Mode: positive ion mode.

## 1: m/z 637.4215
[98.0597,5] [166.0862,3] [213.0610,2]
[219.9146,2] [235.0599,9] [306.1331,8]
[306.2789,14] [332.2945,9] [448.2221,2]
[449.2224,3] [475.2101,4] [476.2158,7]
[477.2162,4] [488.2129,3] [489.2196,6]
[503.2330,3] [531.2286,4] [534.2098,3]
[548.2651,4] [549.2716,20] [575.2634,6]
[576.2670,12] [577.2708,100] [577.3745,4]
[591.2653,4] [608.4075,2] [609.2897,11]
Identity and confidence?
No annotation. Elutes at 15.4 min.

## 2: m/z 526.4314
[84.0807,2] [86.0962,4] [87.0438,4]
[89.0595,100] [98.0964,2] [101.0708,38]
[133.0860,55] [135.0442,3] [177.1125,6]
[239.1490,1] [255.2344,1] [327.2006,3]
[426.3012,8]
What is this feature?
Ion C27H60NO8+, likely [M+NH4]+ of C27H56O8; structure open. Confidence 0.94. Elutes at 15.4 min.
Peak assignments: m/z 87.0438 C4H7O2+
Chance of each structure for C27H56O8 [M+NH4]+: 19% CCCCCCCCCCCCCOCCOCCOCCOCCOCCOCCOCCO; 10% CCCCCCCCCCCC(C)OCCOCCOCCOCCOCCOCCOCCO (in silico); 71% not listed

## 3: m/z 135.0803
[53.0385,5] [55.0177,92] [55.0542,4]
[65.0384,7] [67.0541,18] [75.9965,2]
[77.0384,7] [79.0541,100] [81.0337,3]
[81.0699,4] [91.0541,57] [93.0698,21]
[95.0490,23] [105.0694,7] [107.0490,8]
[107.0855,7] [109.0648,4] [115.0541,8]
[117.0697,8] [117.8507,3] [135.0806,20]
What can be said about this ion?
Ion formula C9H11O+; adduct and structure open. Confidence 0.99. Elutes at 15.4 min.
Peak assignments: m/z 135.0806 precursor; m/z 117.0697 C9H9+ (H2O lost); m/z 107.0855 C8H11+ (CO lost); m/z 107.0490 C7H7O+ (C2H4 lost); m/z 105.0694 C8H9+ (CH2O lost); m/z 95.0490 C6H7O+ (C3H4 lost); m/z 93.0698 C7H9+ (C2H2O lost); m/z 91.0541 C7H7+ (C2H4O lost); m/z 79.0541 C6H7+ (C3H4O lost); m/z 77.0384 C6H5+ (C3H6O lost); m/z 67.0541 C5H7+ (C4H4O lost); m/z 65.0384 C5H5+ (C4H6O lost); m/z 55.0542 C4H7+ (C5H4O lost); m/z 55.0177 C3H3O+ (C6H8 lost); m/z 53.0385 C4H5+ (C5H6O lost)

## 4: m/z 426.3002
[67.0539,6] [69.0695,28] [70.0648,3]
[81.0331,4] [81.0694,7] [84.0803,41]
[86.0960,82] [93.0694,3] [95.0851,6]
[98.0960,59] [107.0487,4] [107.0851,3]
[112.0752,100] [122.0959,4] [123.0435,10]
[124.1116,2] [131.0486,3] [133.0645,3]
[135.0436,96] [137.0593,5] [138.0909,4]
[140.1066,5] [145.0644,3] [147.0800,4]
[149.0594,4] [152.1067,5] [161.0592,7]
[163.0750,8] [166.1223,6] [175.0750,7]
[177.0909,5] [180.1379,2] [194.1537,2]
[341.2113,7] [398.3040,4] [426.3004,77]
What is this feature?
Ion C27H40NO3+, likely [M+H]+ of C27H39NO3; structure open. Confidence 0.98. Elutes at 15.5 min.
Peak assignments: m/z 426.3004 precursor; m/z 341.2113 C22H29O3+ (C5H11N lost); m/z 177.0909 C11H13O2+; m/z 175.0750 C11H11O2+; m/z 166.1223 C10H16NO+; m/z 163.0750 C10H11O2+; m/z 161.0592 C10H9O2+; m/z 152.1067 C9H14NO+; m/z 149.0594 C9H9O2+; m/z 147.0800 C10H11O+; m/z 140.1066 C8H14NO+; m/z 137.0593 C8H9O2+; m/z 135.0436 C8H7O2+; m/z 123.0435 C7H7O2+; m/z 112.0752 C6H10NO+; m/z 107.0487 C7H7O+; m/z 98.0960 C6H12N+; m/z 95.0851 C7H11+; m/z 86.0960 C5H12N+; m/z 84.0803 C5H10N+; m/z 81.0694 C6H9+; m/z 69.0695 C5H9+; m/z 67.0539 C5H7+
Chance of each structure for C27H39NO3 [M+H]+: 17% O=C(C=CCCCCCCCCCCC=Cc1ccc2c(c1)OCO2)N1CCCCC1 (in silico); 83% not listed

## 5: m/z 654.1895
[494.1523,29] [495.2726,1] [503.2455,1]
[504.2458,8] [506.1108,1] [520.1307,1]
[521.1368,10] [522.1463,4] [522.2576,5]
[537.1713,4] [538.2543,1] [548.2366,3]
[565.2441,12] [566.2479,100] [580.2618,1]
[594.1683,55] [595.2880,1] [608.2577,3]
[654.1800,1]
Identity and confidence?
Unassigned. Elutes at 15.5 min.

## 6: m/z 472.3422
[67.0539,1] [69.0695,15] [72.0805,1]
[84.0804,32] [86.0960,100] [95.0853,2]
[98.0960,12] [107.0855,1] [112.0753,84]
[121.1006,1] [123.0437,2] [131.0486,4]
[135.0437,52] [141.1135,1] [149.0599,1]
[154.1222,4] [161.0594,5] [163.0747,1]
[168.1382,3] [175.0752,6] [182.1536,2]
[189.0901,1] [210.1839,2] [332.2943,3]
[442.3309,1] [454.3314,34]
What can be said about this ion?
Ion formula C29H46NO4+; adduct and structure open. Confidence 0.99. Elutes at 15.6 min.
Peak assignments: m/z 454.3314 C29H44NO3+ (H2O lost); m/z 175.0752 C11H11O2+; m/z 161.0594 C10H9O2+; m/z 154.1222 C9H16NO+; m/z 135.0437 C8H7O2+; m/z 112.0753 C6H10NO+; m/z 98.0960 C6H12N+; m/z 86.0960 C5H12N+; m/z 84.0804 C5H10N+; m/z 69.0695 C5H9+

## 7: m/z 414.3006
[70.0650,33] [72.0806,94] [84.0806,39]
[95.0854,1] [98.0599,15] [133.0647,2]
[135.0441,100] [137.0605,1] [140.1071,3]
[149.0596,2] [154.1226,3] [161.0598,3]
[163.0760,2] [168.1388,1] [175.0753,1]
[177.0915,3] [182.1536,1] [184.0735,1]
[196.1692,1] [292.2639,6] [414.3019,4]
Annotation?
Ion formula C26H40NO3+; adduct and structure open. Confidence 1.00. Elutes at 15.6 min.
Peak assignments: m/z 414.3019 precursor; m/z 292.2639 C19H34NO+; m/z 135.0441 C8H7O2+; m/z 98.0599 C5H8NO+; m/z 84.0806 C5H10N+; m/z 72.0806 C4H10N+; m/z 70.0650 C4H8N+

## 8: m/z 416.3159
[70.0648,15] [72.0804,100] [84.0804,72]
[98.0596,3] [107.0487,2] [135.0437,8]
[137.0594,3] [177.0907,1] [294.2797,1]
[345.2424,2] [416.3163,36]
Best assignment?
Ion formula C26H42NO3+; adduct and structure open. Confidence 1.00. Elutes at 15.6 min.
Peak assignments: m/z 416.3163 precursor; m/z 135.0437 C8H7O2+; m/z 84.0804 C5H10N+; m/z 72.0804 C4H10N+; m/z 70.0648 C4H8N+

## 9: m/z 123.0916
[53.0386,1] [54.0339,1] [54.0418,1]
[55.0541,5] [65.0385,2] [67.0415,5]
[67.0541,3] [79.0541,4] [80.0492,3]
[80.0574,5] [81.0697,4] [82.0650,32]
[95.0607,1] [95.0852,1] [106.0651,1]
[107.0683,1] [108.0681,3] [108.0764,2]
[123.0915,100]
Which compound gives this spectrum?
No annotation. Elutes at 15.6 min.

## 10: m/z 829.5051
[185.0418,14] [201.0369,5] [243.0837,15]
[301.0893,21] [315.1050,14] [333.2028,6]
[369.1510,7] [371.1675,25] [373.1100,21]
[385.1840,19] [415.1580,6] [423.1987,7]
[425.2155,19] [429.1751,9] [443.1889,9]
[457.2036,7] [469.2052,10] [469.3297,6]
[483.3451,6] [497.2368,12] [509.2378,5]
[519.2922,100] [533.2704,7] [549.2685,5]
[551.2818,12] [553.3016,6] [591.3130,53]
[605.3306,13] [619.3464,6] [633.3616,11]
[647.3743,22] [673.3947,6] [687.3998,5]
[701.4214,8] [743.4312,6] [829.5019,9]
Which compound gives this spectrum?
No annotation. Elutes at 15.7 min.

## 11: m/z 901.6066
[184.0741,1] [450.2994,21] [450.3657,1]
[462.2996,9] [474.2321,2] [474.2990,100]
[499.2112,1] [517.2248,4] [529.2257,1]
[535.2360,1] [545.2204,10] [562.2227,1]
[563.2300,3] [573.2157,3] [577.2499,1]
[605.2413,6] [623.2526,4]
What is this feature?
Ion C56H82N2NaO6+, likely [2M+Na]+ of C28H41NO3; structure open. This ion alone may not settle the call. Confidence 0.91. Elutes at 15.7 min.
Peak assignments: m/z 462.2996 C30H40NO3+; m/z 450.2994 C29H40NO3+

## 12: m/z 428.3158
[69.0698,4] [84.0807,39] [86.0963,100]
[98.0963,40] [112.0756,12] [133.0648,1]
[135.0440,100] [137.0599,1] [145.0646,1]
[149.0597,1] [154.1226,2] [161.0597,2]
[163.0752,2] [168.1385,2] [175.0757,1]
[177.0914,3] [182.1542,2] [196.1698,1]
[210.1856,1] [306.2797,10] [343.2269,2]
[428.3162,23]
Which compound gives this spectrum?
Ion formula C27H42NO3+; adduct and structure open. Confidence 1.00. Elutes at 15.7 min.
Peak assignments: m/z 428.3162 precursor; m/z 306.2797 C20H36NO+; m/z 135.0440 C8H7O2+; m/z 112.0756 C6H10NO+; m/z 98.0963 C6H12N+; m/z 86.0963 C5H12N+; m/z 84.0807 C5H10N+; m/z 69.0698 C5H9+

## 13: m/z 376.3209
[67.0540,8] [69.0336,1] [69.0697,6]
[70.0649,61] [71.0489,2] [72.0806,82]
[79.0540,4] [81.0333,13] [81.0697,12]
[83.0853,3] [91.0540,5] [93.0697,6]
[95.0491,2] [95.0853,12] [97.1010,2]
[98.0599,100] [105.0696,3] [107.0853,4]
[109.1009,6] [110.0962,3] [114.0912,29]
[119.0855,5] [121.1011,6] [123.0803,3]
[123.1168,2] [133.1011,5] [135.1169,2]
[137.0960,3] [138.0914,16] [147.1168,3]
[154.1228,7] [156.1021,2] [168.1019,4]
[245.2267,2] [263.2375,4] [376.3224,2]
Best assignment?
Ion formula C24H42NO2+; adduct and structure open. Confidence 0.99. Elutes at 15.7 min.
Peak assignments: m/z 376.3224 precursor; m/z 168.1019 C9H14NO2+; m/z 154.1228 C9H16NO+; m/z 138.0914 C8H12NO+; m/z 133.1011 C10H13+; m/z 121.1011 C9H13+; m/z 119.0855 C9H11+; m/z 114.0912 C6H12NO+; m/z 109.1009 C8H13+; m/z 107.0853 C8H11+; m/z 98.0599 C5H8NO+; m/z 95.0853 C7H11+; m/z 93.0697 C7H9+; m/z 91.0540 C7H7+; m/z 81.0697 C6H9+; m/z 81.0333 C5H5O+; m/z 79.0540 C6H7+; m/z 72.0806 C4H10N+; m/z 70.0649 C4H8N+; m/z 69.0697 C5H9+; m/z 67.0540 C5H7+

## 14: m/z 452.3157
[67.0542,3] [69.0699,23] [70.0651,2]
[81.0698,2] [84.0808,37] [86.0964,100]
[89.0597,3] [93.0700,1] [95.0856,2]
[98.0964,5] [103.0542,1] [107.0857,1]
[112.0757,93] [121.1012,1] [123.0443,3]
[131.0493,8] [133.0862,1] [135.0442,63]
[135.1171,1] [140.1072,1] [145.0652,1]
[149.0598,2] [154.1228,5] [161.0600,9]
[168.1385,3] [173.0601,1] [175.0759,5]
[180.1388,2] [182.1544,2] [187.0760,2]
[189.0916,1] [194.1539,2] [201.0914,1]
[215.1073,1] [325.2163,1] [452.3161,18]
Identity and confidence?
Ion formula C29H42NO3+; adduct and structure open. Class: Benzodioxoles. Confidence 0.98. Elutes at 15.8 min.
Peak assignments: m/z 452.3161 precursor; m/z 175.0759 C11H11O2+; m/z 161.0600 C10H9O2+; m/z 154.1228 C9H16NO+; m/z 135.0442 C8H7O2+; m/z 131.0493 C9H7O+; m/z 112.0757 C6H10NO+; m/z 98.0964 C6H12N+; m/z 86.0964 C5H12N+; m/z 84.0808 C5H10N+; m/z 69.0699 C5H9+

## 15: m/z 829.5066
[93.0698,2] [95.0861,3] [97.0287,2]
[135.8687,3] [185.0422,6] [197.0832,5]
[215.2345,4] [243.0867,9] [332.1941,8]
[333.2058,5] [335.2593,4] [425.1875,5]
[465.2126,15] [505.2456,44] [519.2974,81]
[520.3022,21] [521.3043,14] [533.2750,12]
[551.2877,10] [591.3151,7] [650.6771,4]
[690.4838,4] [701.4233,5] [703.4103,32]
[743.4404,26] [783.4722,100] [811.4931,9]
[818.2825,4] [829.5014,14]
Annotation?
No confident match or formula. Elutes at 15.8 min.

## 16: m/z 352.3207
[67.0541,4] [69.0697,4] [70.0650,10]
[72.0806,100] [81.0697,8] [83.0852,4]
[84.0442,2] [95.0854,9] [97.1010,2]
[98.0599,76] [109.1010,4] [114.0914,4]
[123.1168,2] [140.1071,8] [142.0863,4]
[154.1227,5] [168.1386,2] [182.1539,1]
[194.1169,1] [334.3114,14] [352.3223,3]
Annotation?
Ion formula C22H42NO2+; adduct and structure open. Confidence 1.00. Elutes at 15.8 min.
Peak assignments: m/z 352.3223 precursor; m/z 334.3114 C22H40NO+ (H2O lost); m/z 154.1227 C9H16NO+; m/z 142.0863 C7H12NO2+; m/z 140.1071 C8H14NO+; m/z 114.0914 C6H12NO+; m/z 98.0599 C5H8NO+; m/z 95.0854 C7H11+; m/z 83.0852 C6H11+; m/z 81.0697 C6H9+; m/z 72.0806 C4H10N+; m/z 70.0650 C4H8N+

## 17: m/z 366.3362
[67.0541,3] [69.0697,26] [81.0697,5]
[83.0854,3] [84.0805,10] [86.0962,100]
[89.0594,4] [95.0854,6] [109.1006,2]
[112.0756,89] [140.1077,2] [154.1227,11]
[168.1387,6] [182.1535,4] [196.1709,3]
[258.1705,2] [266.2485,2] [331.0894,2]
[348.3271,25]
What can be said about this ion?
Ion formula C23H44NO2+; adduct and structure open. Confidence 1.00. Elutes at 15.8 min.
Peak assignments: m/z 348.3271 C23H42NO+ (H2O lost); m/z 182.1535 C11H20NO+; m/z 168.1387 C10H18NO+; m/z 154.1227 C9H16NO+; m/z 112.0756 C6H10NO+; m/z 95.0854 C7H11+; m/z 86.0962 C5H12N+; m/z 84.0805 C5H10N+; m/z 81.0697 C6H9+; m/z 69.0697 C5H9+

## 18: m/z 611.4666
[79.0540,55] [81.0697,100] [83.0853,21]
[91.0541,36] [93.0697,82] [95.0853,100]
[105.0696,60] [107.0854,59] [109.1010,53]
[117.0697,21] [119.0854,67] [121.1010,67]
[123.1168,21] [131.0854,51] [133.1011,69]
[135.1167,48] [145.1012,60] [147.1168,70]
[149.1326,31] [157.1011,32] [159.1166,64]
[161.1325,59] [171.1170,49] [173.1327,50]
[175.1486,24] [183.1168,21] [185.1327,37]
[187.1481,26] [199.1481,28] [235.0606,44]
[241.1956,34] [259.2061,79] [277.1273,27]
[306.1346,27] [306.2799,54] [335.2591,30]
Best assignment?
Ion formula C39H63O5+; adduct and structure open. Confidence 0.99. Elutes at 15.8 min.
Peak assignments: m/z 335.2591 C21H35O3+; m/z 259.2061 C18H27O+; m/z 241.1956 C18H25+; m/z 235.0606 C12H11O5+; m/z 199.1481 C15H19+; m/z 187.1481 C14H19+; m/z 185.1327 C14H17+; m/z 183.1168 C14H15+; m/z 175.1486 C13H19+; m/z 173.1327 C13H17+; m/z 171.1170 C13H15+; m/z 161.1325 C12H17+; m/z 159.1166 C12H15+; m/z 157.1011 C12H13+; m/z 149.1326 C11H17+; m/z 147.1168 C11H15+; m/z 145.1012 C11H13+; m/z 135.1167 C10H15+; m/z 133.1011 C10H13+; m/z 131.0854 C10H11+; m/z 123.1168 C9H15+; m/z 121.1010 C9H13+; m/z 119.0854 C9H11+; m/z 117.0697 C9H9+; m/z 109.1010 C8H13+; m/z 107.0854 C8H11+; m/z 105.0696 C8H9+; m/z 95.0853 C7H11+; m/z 93.0697 C7H9+; m/z 91.0541 C7H7+; m/z 83.0853 C6H11+; m/z 81.0697 C6H9+; m/z 79.0540 C6H7+

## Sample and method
Source: Piper
Instrument: Orbitrap ID-X
Preparation in this study: Leaf tissue extracted with ethanol/water (75:25); LC-HRMS on Orbitrap ID-X, dd-MS2 acquisition, 1 uL injection.
Sample: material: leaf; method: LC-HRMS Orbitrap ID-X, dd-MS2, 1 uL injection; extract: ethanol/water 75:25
Dataset: Piper Plants LC-HRMS Screening
Tags: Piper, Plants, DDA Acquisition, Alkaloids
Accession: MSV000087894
